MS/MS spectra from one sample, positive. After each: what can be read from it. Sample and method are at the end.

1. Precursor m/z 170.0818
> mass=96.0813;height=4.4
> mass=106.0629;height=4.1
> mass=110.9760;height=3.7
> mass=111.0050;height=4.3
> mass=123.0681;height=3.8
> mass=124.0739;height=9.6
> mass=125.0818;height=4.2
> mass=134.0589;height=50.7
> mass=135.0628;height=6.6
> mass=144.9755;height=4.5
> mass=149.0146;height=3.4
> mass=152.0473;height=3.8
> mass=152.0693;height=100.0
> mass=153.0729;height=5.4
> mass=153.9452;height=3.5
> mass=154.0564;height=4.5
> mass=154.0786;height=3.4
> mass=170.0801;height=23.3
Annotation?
C8H11NO3, [M+H]+: pyridoxine or an isomer (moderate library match). Cc1ncc(CO)c(CO)c1O. Class: Pyridines and derivatives. Elutes at 24 s.
Peak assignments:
  96.0813 C6H10N+ loss of C2H2O3
  124.0739 C7H10NO+ loss of CH2O2
  134.0589 C8H8NO+ loss of 2 H2O
  152.0693 C8H10NO2+ loss of H2O
  170.0801 C8H12NO3+ precursor

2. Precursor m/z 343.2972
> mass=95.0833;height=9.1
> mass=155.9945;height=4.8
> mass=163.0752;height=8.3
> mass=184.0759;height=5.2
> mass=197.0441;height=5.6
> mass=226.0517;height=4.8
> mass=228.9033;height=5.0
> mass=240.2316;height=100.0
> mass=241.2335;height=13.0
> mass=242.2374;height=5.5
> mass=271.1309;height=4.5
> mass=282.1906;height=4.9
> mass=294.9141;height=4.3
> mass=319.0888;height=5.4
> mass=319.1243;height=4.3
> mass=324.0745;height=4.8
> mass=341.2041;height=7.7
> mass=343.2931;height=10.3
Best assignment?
Ion formula C19H39N2O3+; adduct and structure open. Class: Carboxylic acids and derivatives. Elutes at 420 s.
Peak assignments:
  163.0752 C10H11O2+ loss of C9H28N2O
  240.2316 C15H30NO+ loss of C4H9NO2
  343.2931 C19H39N2O3+ precursor

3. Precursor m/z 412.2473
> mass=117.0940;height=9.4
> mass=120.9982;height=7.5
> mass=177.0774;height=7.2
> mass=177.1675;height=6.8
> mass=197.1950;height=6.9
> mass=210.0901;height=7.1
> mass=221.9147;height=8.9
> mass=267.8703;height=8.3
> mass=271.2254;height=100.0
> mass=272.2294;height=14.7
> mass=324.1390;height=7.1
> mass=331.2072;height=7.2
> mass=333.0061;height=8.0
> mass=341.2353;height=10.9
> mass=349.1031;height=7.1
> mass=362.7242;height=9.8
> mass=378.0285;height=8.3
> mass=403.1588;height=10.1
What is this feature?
lysophosphatidylethanolamine; LPE 13:0; C18H38NO7P; [M+H]+. Elutes at 450 s.
Peak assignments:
  271.2254 C16H31O3+ loss of C2H8NO4P

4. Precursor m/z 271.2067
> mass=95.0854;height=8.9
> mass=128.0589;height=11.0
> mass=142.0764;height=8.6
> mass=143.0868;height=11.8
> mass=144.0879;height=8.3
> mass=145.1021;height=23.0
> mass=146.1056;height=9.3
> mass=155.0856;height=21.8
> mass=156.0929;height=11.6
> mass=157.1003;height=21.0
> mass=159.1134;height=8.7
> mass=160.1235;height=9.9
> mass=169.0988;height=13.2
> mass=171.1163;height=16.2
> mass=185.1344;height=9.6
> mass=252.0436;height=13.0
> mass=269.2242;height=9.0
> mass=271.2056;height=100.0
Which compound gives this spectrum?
Ion formula C19H27O+; adduct and structure open. Elutes at 678 s.
Peak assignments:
  95.0854 C7H11+ loss of C12H16O
  143.0868 C11H11+ loss of C8H16O
  145.1021 C11H13+ loss of C8H14O
  155.0856 C12H11+ loss of C7H16O
  157.1003 C12H13+ loss of C7H14O
  171.1163 C13H15+ loss of C6H12O
  271.2056 C19H27O+ precursor

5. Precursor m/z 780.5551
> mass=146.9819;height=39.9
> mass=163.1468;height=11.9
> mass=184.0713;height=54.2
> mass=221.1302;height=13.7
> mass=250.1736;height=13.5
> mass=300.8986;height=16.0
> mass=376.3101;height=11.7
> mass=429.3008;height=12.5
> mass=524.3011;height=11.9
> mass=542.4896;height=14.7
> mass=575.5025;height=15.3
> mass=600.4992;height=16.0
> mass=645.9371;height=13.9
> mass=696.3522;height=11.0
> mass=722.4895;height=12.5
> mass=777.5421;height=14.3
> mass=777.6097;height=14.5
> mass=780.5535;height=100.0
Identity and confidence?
Ion formula C42H80NNaO8P+; adduct and structure open. This ion alone may not settle the call. Elutes at 786 s.
Peak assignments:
  146.9819 C2H5NaO4P+
  780.5535 C42H80NNaO8P+ precursor

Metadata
Organism or sample type: Veillonella sp. 6127
MS platform: maXis
Sample metadata: material: biofilm extract
Title: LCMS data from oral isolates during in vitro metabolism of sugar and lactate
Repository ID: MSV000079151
